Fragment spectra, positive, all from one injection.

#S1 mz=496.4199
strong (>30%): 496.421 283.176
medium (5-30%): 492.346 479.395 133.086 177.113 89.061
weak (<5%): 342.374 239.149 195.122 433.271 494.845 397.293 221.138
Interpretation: Likely formula C26H54O7 ([M+NH4]+, ion C26H58NO7+). Class: Organooxygen compounds. Estimated probability 0.97. tR 2.4 min.
Candidates for C26H54O7 [M+NH4]+, with the chance of each: 3,6,9,12,15,18-Hexaoxadotriacontan-1-ol, CCCCCCCCCCCCCCOCCOCCOCCOCCOCCOCCO: 0.30; CCCCCCCCCCCCC(C)OCCOCCOCCOCCOCCOCCO (in silico): 0.07; other: 0.63
Annotated peaks: m/z 283.176 C12H27O7+; m/z 342.374 C22H48NO+; m/z 479.395 C26H55O7+; m/z 496.421 C26H58NO7+ precursor

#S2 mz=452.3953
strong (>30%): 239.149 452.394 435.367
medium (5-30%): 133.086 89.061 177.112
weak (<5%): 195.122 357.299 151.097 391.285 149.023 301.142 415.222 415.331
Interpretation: Likely formula C24H50O6 ([M+NH4]+, ion C24H54NO6+). Class: Organooxygen compounds. Estimated probability 0.98. tR 2.5 min.
Candidates for C24H50O6 [M+NH4]+, with the chance of each: CCCCCCCCCCCCCCOCCOCCOCCOCCOCCO: 0.43; CCCCCCCCCCCCC(C)OCCOCCOCCOCCOCCO (in silico): 0.05; other: 0.52
Annotated peaks: m/z 239.149 C10H23O6+; m/z 435.367 C24H51O6+; m/z 452.394 C24H54NO6+ precursor

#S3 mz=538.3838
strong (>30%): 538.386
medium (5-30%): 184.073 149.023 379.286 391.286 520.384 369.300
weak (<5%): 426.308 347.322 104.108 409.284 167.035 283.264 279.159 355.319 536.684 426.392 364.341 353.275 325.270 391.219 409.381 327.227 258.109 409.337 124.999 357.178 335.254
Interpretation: Lipid: LPC 19:0 (C27H56NO7P, [M+H]+). tR 2.8 min.
Annotated peaks: m/z 149.023 C8H5O3+; m/z 167.035 C8H7O4+; m/z 184.073 C5H15NO4P+; m/z 279.159 C16H23O4+; m/z 283.264 C18H35O2+; m/z 369.300 C22H41O4+; m/z 391.286 C24H39O4+; m/z 538.386 C27H57NO7P+ precursor

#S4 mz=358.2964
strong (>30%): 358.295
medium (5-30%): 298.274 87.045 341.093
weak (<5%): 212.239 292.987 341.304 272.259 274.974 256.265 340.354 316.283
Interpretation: Ion formula C20H40NO4+; adduct and structure open. Estimated probability 0.99. tR 2.8 min.
Annotated peaks: m/z 212.239 C14H30N+; m/z 256.265 C16H34NO+; m/z 272.259 C16H34NO2+; m/z 298.274 C18H36NO2+; m/z 358.295 C20H40NO4+ precursor

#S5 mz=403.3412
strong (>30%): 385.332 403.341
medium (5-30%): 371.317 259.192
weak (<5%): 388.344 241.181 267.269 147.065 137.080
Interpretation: Likely formula C23H46O5 ([M+H]+, ion C23H47O5+). Class: Fatty Acyls. Estimated probability 0.93. tR 3.4 min.
Candidates for C23H46O5 [M+H]+, with the chance of each: [3-hydroxy-2,2-bis(hydroxymethyl)propyl] octadecanoate, CCCCCCCCCCCCCCCCCC(=O)OCC(CO)(CO)CO: 0.16; CC(CCC(C(=O)OCC(CO)(CO)CO)C(C)CC(C)(C)C)CC(C)(C)C: 0.04; other: 0.80
Annotated peaks: m/z 259.192 C14H27O4+; m/z 371.317 C22H43O4+; m/z 385.332 C23H45O4+; m/z 403.341 C23H47O5+ precursor

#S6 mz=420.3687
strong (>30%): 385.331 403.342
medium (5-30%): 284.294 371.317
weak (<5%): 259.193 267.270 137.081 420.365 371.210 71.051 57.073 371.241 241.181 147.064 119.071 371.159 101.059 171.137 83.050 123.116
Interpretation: Ion formula C23H50NO5+; adduct and structure open. Estimated probability 0.97. tR 3.4 min.
Annotated peaks: m/z 284.294 C18H38NO+; m/z 371.317 C22H43O4+; m/z 385.331 C23H45O4+; m/z 403.342 C23H47O5+; m/z 420.365 C23H50NO5+ precursor

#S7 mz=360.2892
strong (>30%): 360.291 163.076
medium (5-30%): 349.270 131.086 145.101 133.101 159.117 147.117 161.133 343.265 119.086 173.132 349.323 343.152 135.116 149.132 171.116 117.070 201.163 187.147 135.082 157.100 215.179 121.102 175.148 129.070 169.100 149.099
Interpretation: Ion formula C23H38NO2+; adduct and structure open. Estimated probability 0.97. tR 3.7 min.
Annotated peaks: m/z 117.070 C9H9+; m/z 119.086 C9H11+; m/z 121.102 C9H13+; m/z 129.070 C10H9+; m/z 131.086 C10H11+; m/z 133.101 C10H13+; m/z 145.101 C11H13+; m/z 147.117 C11H15+; m/z 159.117 C12H15+; m/z 161.133 C12H17+; m/z 163.076 C10H11O2+; m/z 171.116 C13H15+; m/z 173.132 C13H17+; m/z 175.148 C13H19+; m/z 215.179 C16H23+; m/z 343.265 C23H35O2+; m/z 360.291 C23H38NO2+ precursor

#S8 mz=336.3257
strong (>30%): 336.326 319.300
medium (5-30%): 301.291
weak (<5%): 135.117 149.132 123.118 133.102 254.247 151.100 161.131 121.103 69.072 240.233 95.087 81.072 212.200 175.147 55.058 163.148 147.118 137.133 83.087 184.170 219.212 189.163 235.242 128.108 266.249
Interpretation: Tentative composition C22H42NO+. Estimated probability 0.84. tR 3.8 min.
Annotated peaks: m/z 123.118 C9H15+; m/z 133.102 C10H13+; m/z 135.117 C10H15+; m/z 149.132 C11H17+; m/z 240.233 C15H30NO+; m/z 254.247 C16H32NO+; m/z 301.291 C22H37+; m/z 319.300 C22H39O+; m/z 336.326 C22H42NO+ precursor

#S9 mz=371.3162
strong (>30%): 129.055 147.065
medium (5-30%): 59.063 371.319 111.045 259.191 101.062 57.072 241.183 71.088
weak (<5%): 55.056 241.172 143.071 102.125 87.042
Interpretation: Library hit: Di(2-ethylhexyl) adipate; C22H42O4; [M+H]+; CCCCC(CC)COC(=O)CCCCC(=O)OCC(CC)CCCC. Belongs to Fatty Acyls. tR 4.2 min.
Annotated peaks: m/z 111.045 C6H7O2+; m/z 129.055 C6H9O3+; m/z 147.065 C6H11O4+; m/z 259.191 C14H27O4+ from *OC(=O)CCCCC(=O)OCC(CC)CCCC; m/z 371.319 C22H43O4+ precursor

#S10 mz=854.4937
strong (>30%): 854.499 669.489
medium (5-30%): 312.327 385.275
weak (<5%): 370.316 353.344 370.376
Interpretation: [M+H]+ of PS 42:11, C48H72NO10P (rule-based lipid annotation). tR 4.4 min.
Annotated peaks: m/z 312.327 C20H42NO+; m/z 385.275 C25H37O3+; m/z 854.499 C48H73NO10P+ precursor

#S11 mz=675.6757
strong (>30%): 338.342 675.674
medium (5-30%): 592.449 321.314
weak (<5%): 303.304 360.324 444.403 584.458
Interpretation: Ion formula C44H87N2O2+; adduct and structure open. Class: Fatty Acyls. Estimated probability 0.98. tR 4.5 min.
Annotated peaks: m/z 303.304 C22H39+; m/z 321.314 C22H41O+; m/z 338.342 C22H44NO+; m/z 675.674 C44H87N2O2+ precursor

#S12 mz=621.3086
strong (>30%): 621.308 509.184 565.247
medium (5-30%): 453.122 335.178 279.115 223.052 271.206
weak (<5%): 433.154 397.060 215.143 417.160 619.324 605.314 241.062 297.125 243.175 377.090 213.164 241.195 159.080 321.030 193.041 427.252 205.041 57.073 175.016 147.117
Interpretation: Likely formula C33H50O7P2 ([M+H]+, ion C33H51O7P2+). Estimated probability 0.95. tR 4.6 min.
Candidates for C33H50O7P2 [M+H]+, with the chance of each: CC(C)(C)c1ccc(OP2OCC3(CO2)COP(=O)(Oc2ccc(C(C)(C)C)cc2C(C)(C)C)OC3)c(C(C)(C)C)c1: 0.30; CC(C)(C)c1ccc(OP2(=O)OCC3(CO2)COP(=O)(c2ccc(C(C)(C)C)cc2C(C)(C)C)OC3)c(C(C)(C)C)c1 (in silico): 0.04; other: 0.66
Annotated peaks: m/z 215.143 C15H19O+; m/z 223.052 C11H12O3P+; m/z 271.206 C19H27O+; m/z 279.115 C15H20O3P+; m/z 335.178 C19H28O3P+; m/z 397.060 C17H19O7P2+; m/z 417.160 C19H31O6P2+; m/z 433.154 C19H31O7P2+; m/z 453.122 C21H27O7P2+; m/z 509.184 C25H35O7P2+; m/z 565.247 C29H43O7P2+; m/z 621.308 C33H51O7P2+ precursor

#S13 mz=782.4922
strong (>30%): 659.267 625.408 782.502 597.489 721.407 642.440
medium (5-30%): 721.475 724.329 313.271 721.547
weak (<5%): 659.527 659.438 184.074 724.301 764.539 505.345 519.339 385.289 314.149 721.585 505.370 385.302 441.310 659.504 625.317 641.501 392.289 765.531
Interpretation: Fragments are those of a phosphatidylserine. Mass fits PS 36:5, C42H72NO10P, as [M+H]+. tR 4.9 min.
Annotated peaks: m/z 625.408 C31H62O10P+; m/z 642.440 C38H60NO7+; m/z 782.502 C42H73NO10P+ precursor

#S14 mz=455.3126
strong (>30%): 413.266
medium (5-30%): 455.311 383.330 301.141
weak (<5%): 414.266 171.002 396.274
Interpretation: Likely formula C27H44O4 ([M+Na]+, ion C27H44NaO4+). Class: Benzene and substituted derivatives. Estimated probability 0.95. tR 5.0 min.
Candidates for C27H44O4 [M+Na]+, with the chance of each: 1-O-hexadecyl 2-O-propan-2-yl benzene-1,2-dicarboxylate, CCCCCCCCCCCCCCCCOC(=O)c1ccccc1C(=O)OC(C)C: 0.13; other: 0.87
Annotated peaks: m/z 301.141 C16H22NaO4+; m/z 413.266 C24H38NaO4+; m/z 455.311 C27H44NaO4+ precursor

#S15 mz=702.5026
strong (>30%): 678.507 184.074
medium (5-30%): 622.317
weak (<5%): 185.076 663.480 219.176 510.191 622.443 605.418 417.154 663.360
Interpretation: Fragments are those of a phosphatidylcholine. Mass fits PC 30:2, C38H72NO8P, as [M+H]+. tR 5.1 min.
Annotated peaks: m/z 184.074 C5H15NO4P+

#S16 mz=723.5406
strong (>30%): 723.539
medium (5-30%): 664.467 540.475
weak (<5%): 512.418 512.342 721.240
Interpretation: Likely formula C39H77N2O6P ([M+Na]+, ion C39H77N2NaO6P+). Class: Sphingolipids. Estimated probability 0.97. tR 5.2 min.
Annotated peaks: m/z 540.475 C34H63NNaO2+; m/z 664.467 C36H68NNaO6P+; m/z 723.539 C39H77N2NaO6P+ precursor

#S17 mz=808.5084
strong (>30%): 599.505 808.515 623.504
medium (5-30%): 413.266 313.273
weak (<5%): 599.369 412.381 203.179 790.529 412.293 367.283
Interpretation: phosphatidylserine; PS 38:6; C44H74NO10P; [M+H]+. tR 5.2 min.
Annotated peaks: m/z 313.273 C19H37O3+; m/z 413.266 C19H42O7P+; m/z 599.505 C39H67O4+; m/z 808.515 C44H75NO10P+ precursor

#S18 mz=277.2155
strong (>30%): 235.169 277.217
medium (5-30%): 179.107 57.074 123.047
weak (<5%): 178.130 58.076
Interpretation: Likely formula C18H28O2 ([M+H]+, ion C18H29O2+). Estimated probability 0.97. tR 5.3 min.
Annotated peaks: m/z 179.107 C11H15O2+; m/z 235.169 C15H23O2+; m/z 277.217 C18H29O2+ precursor

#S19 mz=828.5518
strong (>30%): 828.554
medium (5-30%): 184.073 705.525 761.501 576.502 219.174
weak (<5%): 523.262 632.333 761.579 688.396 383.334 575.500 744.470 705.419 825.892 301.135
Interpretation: PC 40:9, C48H78NO8P, [M+H]+; phosphatidylcholine by its class-specific fragments. Only the total of carbons and double bonds is known. tR 5.3 min.
Annotated peaks: m/z 184.073 C5H15NO4P+; m/z 219.174 C15H23O+; m/z 576.502 C36H66NO4+; m/z 632.333 C34H51NO8P+; m/z 688.396 C38H59NO8P+; m/z 705.525 C42H74O6P+; m/z 761.501 C43H72NO8P+•; m/z 828.554 C48H79NO8P+ precursor

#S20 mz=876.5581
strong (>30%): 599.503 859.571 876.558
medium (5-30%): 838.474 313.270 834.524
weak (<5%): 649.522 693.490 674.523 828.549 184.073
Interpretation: Lipid: PI 36:4 (C45H79O13P, [M+NH4]+). tR 5.3 min.
Annotated peaks: m/z 599.503 C39H67O4+; m/z 876.558 C45H83NO13P+ precursor

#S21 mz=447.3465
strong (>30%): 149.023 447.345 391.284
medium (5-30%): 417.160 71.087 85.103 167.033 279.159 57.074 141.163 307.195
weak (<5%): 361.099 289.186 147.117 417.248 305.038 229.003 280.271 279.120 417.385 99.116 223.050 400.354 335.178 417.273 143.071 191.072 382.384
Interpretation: Likely formula C28H46O4 ([M+H]+, ion C28H47O4+). Class: Benzene and substituted derivatives. Estimated probability 0.92. tR 5.3 min.
Candidates for C28H46O4 [M+H]+, with the chance of each: bis(2-propylheptyl) benzene-1,2-dicarboxylate, CCCCCC(CCC)COC(=O)c1ccccc1C(=O)OCC(CCC)CCCCC: 0.06; Didecyl phthalate, CCCCCCCCCCOC(=O)c1ccccc1C(=O)OCCCCCCCCCC: 0.04; other: 0.90
Annotated peaks: m/z 141.163 C10H21+; m/z 149.023 C8H5O3+; m/z 279.159 C16H23O4+; m/z 391.284 C24H39O4+; m/z 447.345 C28H47O4+ precursor

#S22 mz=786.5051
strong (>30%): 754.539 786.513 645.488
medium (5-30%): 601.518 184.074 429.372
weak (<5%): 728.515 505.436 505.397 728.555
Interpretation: Precursor ion composition C45H73NO8P+; no structure assigned. tR 5.4 min.
Annotated peaks: m/z 184.074 C5H15NO4P+; m/z 429.372 C29H49O2+; m/z 601.518 C39H69O4+; m/z 786.513 C45H73NO8P+ precursor

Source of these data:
Run type: pooled QC
Method: QTOF positive mode
Study: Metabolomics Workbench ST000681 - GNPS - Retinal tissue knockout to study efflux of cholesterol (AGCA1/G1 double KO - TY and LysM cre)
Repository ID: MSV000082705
